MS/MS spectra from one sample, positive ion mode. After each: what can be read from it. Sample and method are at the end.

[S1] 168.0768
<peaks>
59.0610 (46) = C2H7N2+
85.0398 (89) = C3H5N2O+ (loss of C4H5NO)
89.0598 (56)
124.0869 (53) = C6H10N3+ (loss of CO2)
125.0712 (64) = C6H9N2O+ (loss of HNCO)
125.0823 (271)
125.0906 (47)
126.0553 (54) = C6H8NO2+ (loss of CH2N2)
126.0663 (421) = C5H8N3O+ (loss of C2H2O)
127.0503 (67) = C5H7N2O2+ (loss of C2H3N)
127.0614 (134)
150.0663 (1000) = C7H8N3O+ (loss of H2O)
151.0707 (61)
168.0769 (935) = precursor
</peaks>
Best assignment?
Likely formula C7H9N3O2 ([M+H]+, ion C7H10N3O2+). Estimated probability 0.96. tR 6.0 min.
Candidates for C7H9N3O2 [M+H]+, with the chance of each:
N-(6-methoxypyrimidin-4-yl)acetamide, COc1cc(NC(C)=O)ncn1 (6%)
CC(=O)c1c(N)nc(C)[nH]c1=O (in silico) (4%)
N-(2-methyl-6-oxo-1H-pyrimidin-4-yl)acetamide, CC(=O)Nc1cc(=O)[nH]c(C)n1 (in silico) (3%)
something else (87%)

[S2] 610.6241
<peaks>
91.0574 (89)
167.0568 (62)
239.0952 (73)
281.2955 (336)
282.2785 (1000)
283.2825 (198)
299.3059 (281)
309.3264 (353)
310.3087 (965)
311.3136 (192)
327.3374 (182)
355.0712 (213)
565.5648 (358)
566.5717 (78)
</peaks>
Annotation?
Unassigned. tR 6.0 min.

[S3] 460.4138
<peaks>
69.0703 (555) = C5H9+
81.0702 (1000) = C6H9+
95.0856 (774) = C7H11+
107.0857 (507) = C8H11+
109.1012 (798) = C8H13+
119.0857 (741) = C9H11+
121.1011 (532) = C9H13+
123.1170 (392) = C9H15+
135.1169 (348) = C10H15+
147.1171 (414) = C11H15+
149.1327 (337) = C11H17+
167.0705 (670)
397.3485 (792) = C28H45O+ (loss of C2H9NO)
398.3500 (291)
</peaks>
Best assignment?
Likely formula C30H50O2 ([M+NH4]+, ion C30H54NO2+). Class: Prenol lipids. Estimated probability 0.92. tR 6.0 min.
Candidates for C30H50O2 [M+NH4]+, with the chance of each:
diepoxysqualene, CC(=CCCC=C(C)CCC=C(C)CCC1OC1(C)C)CCC=C(C)CCC1OC1(C)C (20%)
CC(=CCCC=C(C)CCC1OC1(C)C)CCC=C(C)CCC=C(C)CCC1OC1(C)C (3%)
something else (77%)

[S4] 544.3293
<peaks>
151.0756 (1000) = C9H11O2+
152.0786 (76)
175.1116 (34)
177.0912 (75) = C11H13O2+
191.1068 (418) = C12H15O2+
205.1227 (117) = C13H17O2+
429.3357 (378)
430.3408 (129)
</peaks>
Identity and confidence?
Likely formula C28H46O7S ([M+NH4]+, ion C28H50NO7S+). Estimated probability 0.98. tR 6.0 min.
Candidates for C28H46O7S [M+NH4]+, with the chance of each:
Cc1c(OS(=O)(=O)O)cc2c(c1C)OC(C)(CCCC(C)CCCC(C)CCCC(C)C(=O)O)CC2 (in silico) (20%)
Cc1c(OS(=O)(=O)O)cc2c(c1C)OC(C)(CCCCC(C)CCC(C)CCCC(C)C(=O)O)CC2 (3%)
something else (77%)

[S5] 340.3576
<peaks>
57.0704 (19) = C4H9+
71.0858 (18) = C5H11+
73.8868 (17)
88.0759 (144) = C4H10NO+
95.0853 (21) = C7H11+
96.0232 (16)
130.1729 (17)
192.8995 (17)
222.8167 (20)
312.2366 (18)
340.3580 (1000) = precursor
</peaks>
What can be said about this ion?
Likely formula C22H45NO ([M+H]+, ion C22H46NO+). Estimated probability 0.92. tR 6.2 min.

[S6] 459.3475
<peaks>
69.0703 (80) = C5H9+
81.0701 (91) = C6H9+
95.0855 (71) = C7H11+
109.1013 (69) = C8H13+
119.0856 (121) = C9H11+
149.0963 (109) = C10H13O+
165.0912 (1000) = C10H13O2+
166.0943 (78)
177.0910 (81) = C11H13O2+
191.1065 (92) = C12H15O2+
203.1060 (72) = C13H15O2+
205.1221 (113) = C13H17O2+
441.3373 (94) = C29H45O3+ (loss of H2O)
442.3418 (64)
</peaks>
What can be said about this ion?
Ion formula C29H47O4+; adduct and structure open. Class: Prenol lipids. Estimated probability 1.00. tR 6.1 min.

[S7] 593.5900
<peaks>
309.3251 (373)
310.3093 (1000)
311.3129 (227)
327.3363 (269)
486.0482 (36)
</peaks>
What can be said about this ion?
Unassigned. tR 6.3 min.

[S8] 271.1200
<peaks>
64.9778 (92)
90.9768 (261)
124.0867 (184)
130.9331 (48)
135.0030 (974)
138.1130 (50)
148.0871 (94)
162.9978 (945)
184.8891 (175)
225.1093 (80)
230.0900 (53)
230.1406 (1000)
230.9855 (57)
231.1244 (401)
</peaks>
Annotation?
Not annotated. tR 7.1 min.

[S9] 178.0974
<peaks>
54.0344 (105) = C3H4N+
59.0497 (585) = C3H7O+
88.0217 (251)
95.0605 (169) = C5H7N2+ (loss of C4H5NO)
103.0757 (332)
126.0662 (763) = C5H8N3O+ (loss of C4H4)
135.0916 (89) = C8H11N2+ (loss of HNCO)
136.0506 (85) = C6H6N3O+ (loss of C3H6)
136.0871 (318) = C7H10N3+ (loss of C2H2O)
137.0710 (324) = C7H9N2O+ (loss of C2H3N)
137.0823 (182)
138.0663 (191) = C6H8N3O+ (loss of C3H4)
161.0711 (222) = C9H9N2O+ (loss of NH3)
178.0975 (1000) = precursor
</peaks>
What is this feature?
Ion formula C9H12N3O+; adduct and structure open. Estimated probability 0.97. tR 6.0 min.

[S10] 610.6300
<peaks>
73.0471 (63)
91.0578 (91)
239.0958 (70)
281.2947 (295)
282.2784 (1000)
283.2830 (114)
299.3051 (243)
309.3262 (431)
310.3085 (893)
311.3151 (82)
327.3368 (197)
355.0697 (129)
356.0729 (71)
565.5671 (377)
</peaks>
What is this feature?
Not annotated. tR 6.2 min.

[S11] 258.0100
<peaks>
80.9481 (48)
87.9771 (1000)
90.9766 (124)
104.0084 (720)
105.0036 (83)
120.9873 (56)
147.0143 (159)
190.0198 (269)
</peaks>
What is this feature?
Unassigned. tR 7.0 min.

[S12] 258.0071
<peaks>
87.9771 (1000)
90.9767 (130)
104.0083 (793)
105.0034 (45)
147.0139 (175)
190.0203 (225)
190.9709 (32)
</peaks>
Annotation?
Not annotated. tR 6.8 min.

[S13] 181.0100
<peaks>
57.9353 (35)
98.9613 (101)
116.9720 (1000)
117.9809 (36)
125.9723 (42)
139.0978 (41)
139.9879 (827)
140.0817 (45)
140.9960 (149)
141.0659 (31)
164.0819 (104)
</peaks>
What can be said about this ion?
No confident match or formula. tR 6.4 min.

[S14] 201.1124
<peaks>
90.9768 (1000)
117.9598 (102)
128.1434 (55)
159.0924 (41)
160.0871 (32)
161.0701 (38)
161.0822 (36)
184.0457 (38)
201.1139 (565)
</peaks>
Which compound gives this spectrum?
No confident match or formula. tR 6.9 min.

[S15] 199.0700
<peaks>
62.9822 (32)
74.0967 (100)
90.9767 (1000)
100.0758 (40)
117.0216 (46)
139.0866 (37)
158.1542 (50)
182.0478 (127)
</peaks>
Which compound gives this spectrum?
Unassigned. tR 7.3 min.

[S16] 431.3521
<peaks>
81.0702 (165) = C6H9+
95.0857 (205) = C7H11+
107.0857 (206) = C8H11+
111.0805 (220) = C7H11O+
119.0857 (204) = C9H11+
133.1015 (162) = C10H13+
285.2576 (233) = C21H33+
319.2631 (224) = C21H35O2+
331.2989 (214) = C23H39O+
371.3319 (185) = C26H43O+ (loss of C2H4O2)
395.3313 (539) = C28H43O+ (loss of 2 H2O)
413.3417 (1000) = C28H45O2+ (loss of H2O)
414.3456 (343)
431.3524 (527) = precursor
</peaks>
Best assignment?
Ion formula C28H47O3+; adduct and structure open. Class: Steroids and steroid derivatives. Estimated probability 1.00. tR 6.0 min.

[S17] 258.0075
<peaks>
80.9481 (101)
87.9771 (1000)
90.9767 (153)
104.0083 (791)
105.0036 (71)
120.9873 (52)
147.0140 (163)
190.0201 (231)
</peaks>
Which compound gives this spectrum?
Unassigned. tR 7.3 min.

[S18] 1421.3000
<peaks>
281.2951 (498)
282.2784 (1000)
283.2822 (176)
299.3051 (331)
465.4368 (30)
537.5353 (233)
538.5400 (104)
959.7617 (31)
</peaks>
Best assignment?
Unknown. tR 6.2 min.

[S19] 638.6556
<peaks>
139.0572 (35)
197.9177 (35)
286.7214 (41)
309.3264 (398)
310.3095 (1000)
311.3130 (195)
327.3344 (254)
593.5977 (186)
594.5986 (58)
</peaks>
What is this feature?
No annotation. tR 6.2 min.

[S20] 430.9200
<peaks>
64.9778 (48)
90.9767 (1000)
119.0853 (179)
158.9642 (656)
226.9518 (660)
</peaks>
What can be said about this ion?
Unknown. tR 7.0 min.

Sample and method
Species: Rattus norvegicus
Mass spectrometer: Q Exactive
Study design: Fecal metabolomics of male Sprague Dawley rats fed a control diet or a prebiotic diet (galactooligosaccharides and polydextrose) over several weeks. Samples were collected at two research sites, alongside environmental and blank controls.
Sample metadata: material: feces
Title: ONR RatStudy
Repository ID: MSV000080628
